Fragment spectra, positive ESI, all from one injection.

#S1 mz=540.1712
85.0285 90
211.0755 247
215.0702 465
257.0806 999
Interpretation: C24H30NO13+; most likely C24H26O13 as [M+NH4]+. No structure assigned. Confidence 0.90. Eluted at 2.8 min.

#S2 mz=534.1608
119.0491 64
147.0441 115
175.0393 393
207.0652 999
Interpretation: The ion is C25H28NO12+. Confidence 0.99. Eluted at 2.8 min.

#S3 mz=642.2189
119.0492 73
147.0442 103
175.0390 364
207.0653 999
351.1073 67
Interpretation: The ion is C32H36NO13+. Confidence 0.95. Eluted at 2.8 min.

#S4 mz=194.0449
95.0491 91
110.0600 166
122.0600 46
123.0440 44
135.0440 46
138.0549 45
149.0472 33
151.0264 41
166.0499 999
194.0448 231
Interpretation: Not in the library, but it fragments like ABOA (CC(=O)c1cccc2oc(=O)[nH]c12) offset by +15.9949 = +O. Ion C9H8NO4+, neutral C9H7NO4. The formula is firmer than the structure. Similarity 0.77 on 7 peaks. Eluted at 2.8 min.

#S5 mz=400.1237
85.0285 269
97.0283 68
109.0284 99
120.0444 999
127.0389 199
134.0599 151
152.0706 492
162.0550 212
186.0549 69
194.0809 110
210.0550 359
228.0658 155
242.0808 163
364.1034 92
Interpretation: Peaks explained: 210.0550 C13H8NO2+, 162.0550 C9H8NO2+, 152.0706 C8H10NO2+, 127.0389 C6H7O3+, 120.0444 C7H6NO+, 85.0285 C4H5O2+. Ion formula probably C17H22NO10+. Confidence 0.79. Eluted at 2.8 min.

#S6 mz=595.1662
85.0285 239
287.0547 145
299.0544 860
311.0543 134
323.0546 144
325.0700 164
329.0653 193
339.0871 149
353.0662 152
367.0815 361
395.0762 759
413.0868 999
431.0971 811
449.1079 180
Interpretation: The ion is C27H31O15+. Confidence 1.00. Eluted at 2.8 min.

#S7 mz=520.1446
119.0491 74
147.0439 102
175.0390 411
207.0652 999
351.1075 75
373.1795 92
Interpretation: Assigned ions: 207.0652 C11H11O4+, 175.0390 C10H7O3+, 147.0439 C9H7O2+. The ion is C24H26NO12+. Confidence 0.97. Eluted at 2.8 min.

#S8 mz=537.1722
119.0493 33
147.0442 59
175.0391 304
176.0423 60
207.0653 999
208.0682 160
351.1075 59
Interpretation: The ion is C24H29N2O12+. Confidence 0.97. Eluted at 2.8 min.

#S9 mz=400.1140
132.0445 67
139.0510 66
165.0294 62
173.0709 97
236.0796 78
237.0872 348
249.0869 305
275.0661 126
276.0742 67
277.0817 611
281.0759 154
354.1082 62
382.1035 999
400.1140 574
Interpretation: Peaks explained: 382.1035 C19H16N3O6+, 277.0817 C13H13N2O5+, 237.0872 C11H13N2O4+. The ion is C19H18N3O7+. Confidence 0.90. Eluted at 2.9 min.

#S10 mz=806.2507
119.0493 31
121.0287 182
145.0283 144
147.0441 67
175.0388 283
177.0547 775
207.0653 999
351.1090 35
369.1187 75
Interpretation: C37H44NO19+; most likely C37H40O19 as [M+NH4]+. No structure assigned. Confidence 0.93. Eluted at 2.9 min.

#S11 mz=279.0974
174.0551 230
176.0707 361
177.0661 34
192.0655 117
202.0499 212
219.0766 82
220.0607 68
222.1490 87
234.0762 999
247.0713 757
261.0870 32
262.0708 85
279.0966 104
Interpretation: Assigned ions: 247.0713 C12H11N2O4+, 234.0762 C12H12NO4+, 176.0707 C10H10NO2+, 174.0551 C10H8NO2+. The ion is C13H15N2O5+. Confidence 0.95. Eluted at 2.9 min.

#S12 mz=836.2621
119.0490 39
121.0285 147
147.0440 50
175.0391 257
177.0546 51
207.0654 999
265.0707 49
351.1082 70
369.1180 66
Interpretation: C38H46NO20+; most likely C38H42O20 as [M+NH4]+. No structure assigned. Confidence 0.94. Eluted at 2.9 min.
Structure candidates for C38H42O20 [M+NH4]+, most likely first: COc1cc(C=CC(=O)OCC2OC(OCC3OC(OC4=Cc5c(O)cc(O)cc5OC4c4ccc(O)c(O)c4)C(O)C(O)C3O)C(O)C(O)C2O)cc(OC)c1O (0.07); COc1cc(C=CC(=O)OC2C(COC3OC(CO)C(O)C(O)C3O)OC(OC3=Cc4c(O)cc(O)cc4OC3c3ccc(O)c(O)c3)C(O)C2O)cc(OC)c1O (0.05); none of these (0.88)

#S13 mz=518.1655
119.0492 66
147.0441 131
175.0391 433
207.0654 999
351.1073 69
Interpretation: Fragment formulas: 207.0654 C11H11O4+, 175.0391 C10H7O3+. The ion is C25H28NO11+. Confidence 0.97. Eluted at 2.9 min.

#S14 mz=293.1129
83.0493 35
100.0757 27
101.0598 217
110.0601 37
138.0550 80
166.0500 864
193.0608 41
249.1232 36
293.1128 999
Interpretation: Formula only (level 4): ion C14H17N2O5+; adduct uncertain. Eluted at 2.9 min.

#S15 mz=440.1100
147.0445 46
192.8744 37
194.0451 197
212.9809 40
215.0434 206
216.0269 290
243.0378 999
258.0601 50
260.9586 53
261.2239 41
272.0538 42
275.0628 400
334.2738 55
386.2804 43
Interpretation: Unknown. Eluted at 2.9 min.

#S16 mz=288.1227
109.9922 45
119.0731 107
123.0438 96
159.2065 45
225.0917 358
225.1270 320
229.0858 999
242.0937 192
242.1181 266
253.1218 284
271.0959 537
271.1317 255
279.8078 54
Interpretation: The ion is C16H18NO4+. Class: Benzene and substituted derivatives. Confidence 1.00. Eluted at 2.9 min.

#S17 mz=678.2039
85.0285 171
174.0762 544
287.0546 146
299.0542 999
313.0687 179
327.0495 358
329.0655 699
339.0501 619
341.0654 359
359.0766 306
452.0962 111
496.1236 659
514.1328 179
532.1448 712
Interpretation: C31H36NO16+; most likely C31H35NO16 as [M+H]+. No structure assigned. Confidence 0.91. Eluted at 3.0 min.

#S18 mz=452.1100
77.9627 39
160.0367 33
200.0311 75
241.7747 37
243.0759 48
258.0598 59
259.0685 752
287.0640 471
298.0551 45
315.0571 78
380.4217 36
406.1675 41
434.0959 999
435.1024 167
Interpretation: Unassigned. Eluted at 3.0 min.

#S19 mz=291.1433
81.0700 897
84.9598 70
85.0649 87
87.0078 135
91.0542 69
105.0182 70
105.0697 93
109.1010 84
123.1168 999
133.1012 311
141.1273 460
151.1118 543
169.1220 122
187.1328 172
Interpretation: C13H23O7+; most likely C13H22O7 as [M+H]+. No structure assigned. Confidence 0.99. Eluted at 3.0 min.

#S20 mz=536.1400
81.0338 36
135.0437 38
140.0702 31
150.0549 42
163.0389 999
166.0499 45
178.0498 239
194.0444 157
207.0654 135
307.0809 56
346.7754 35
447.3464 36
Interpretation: The ion is C24H26NO13+. Confidence 0.91. Eluted at 3.0 min.

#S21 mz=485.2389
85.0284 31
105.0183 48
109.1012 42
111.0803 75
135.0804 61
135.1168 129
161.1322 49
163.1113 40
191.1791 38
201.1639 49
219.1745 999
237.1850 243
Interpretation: The ion is C24H37O10+. Class: Prenol lipids. Confidence 0.98. Eluted at 3.1 min.

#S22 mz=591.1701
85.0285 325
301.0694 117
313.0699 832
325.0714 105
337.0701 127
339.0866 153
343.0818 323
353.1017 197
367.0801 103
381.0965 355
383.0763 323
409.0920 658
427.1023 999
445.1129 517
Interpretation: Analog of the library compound (CC1OC(c2c(O)cc3oc(-c4ccc(O)cc4)cc(=O)c3c2O)C(OC2OC(C)C(O)C(O)C2O)C(O)C1=O); mass difference +30.0106, +CH2O. Formula C28H30O14, [M+H]+. The scaffold is a hypothesis. Eluted at 3.1 min.

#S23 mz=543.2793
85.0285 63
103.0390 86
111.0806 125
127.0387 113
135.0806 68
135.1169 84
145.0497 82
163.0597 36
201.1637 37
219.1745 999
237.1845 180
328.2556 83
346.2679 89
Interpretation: C27H43O11+; most likely C27H42O11 as [M+H]+. No structure assigned. Confidence 0.92. Eluted at 3.2 min.

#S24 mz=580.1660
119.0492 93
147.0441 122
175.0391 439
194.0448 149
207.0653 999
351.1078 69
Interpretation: Fragment formulas: 207.0653 C11H11O4+, 175.0391 C10H7O3+. C26H30NO14+; most likely C26H29NO14 as [M+H]+. No structure assigned. Class: Cinnamic acids and derivatives. Confidence 0.75. Eluted at 3.2 min.

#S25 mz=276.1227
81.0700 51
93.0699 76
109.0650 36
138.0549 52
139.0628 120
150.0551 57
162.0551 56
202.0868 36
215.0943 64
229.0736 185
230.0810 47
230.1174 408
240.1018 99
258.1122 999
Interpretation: Fragment formulas: 258.1122 C15H16NO3+, 240.1018 C15H14NO2+, 230.1174 C14H16NO2+, 162.0551 C9H8NO2+, 150.0551 C8H8NO2+, 93.0699 C7H9+. C15H18NO4+; most likely C15H17NO4 as [M+H]+. No structure assigned. Confidence 0.94. Eluted at 3.2 min.

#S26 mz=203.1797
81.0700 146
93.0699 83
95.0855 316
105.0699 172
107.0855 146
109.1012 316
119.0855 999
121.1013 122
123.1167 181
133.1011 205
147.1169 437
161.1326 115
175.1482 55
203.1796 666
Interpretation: Assigned ions: 147.1169 C11H15+, 119.0855 C9H11+. The ion is C15H23+. Confidence 1.00. Eluted at 3.2 min.

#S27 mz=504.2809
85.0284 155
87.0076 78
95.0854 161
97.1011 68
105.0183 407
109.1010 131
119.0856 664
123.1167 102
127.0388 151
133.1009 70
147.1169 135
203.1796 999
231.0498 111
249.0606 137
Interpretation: C24H42NO10+; most likely C24H38O10 as [M+NH4]+. No structure assigned. Class: Prenol lipids. Confidence 0.95. Eluted at 3.2 min.

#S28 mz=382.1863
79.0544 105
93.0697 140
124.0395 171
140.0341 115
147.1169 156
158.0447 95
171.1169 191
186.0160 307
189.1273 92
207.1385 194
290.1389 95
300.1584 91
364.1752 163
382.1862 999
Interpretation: Main product ions: 364.1752 C19H26NO6+, 207.1385 C13H19O2+, 171.1169 C13H15+, 147.1169 C11H15+, 124.0395 C6H6NO2+, 93.0697 C7H9+. Ion formula probably C19H28NO7+. Confidence 0.81. Eluted at 3.2 min.

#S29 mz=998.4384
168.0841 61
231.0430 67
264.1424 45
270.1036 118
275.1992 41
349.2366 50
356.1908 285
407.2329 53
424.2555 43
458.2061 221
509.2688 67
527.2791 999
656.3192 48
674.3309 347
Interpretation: No annotation. Eluted at 3.3 min.

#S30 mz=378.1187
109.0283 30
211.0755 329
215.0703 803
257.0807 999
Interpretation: Level 4: C18H16O8 | [M+NH4]+. Eluted at 3.4 min.

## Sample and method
Source: Zea mays, Bacillus subtilis
MS platform: Q-Exactive
Preparation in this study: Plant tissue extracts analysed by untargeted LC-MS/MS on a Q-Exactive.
Run details: material: sprout; time: time point T3
Project: Corn Time Laps II
Tags: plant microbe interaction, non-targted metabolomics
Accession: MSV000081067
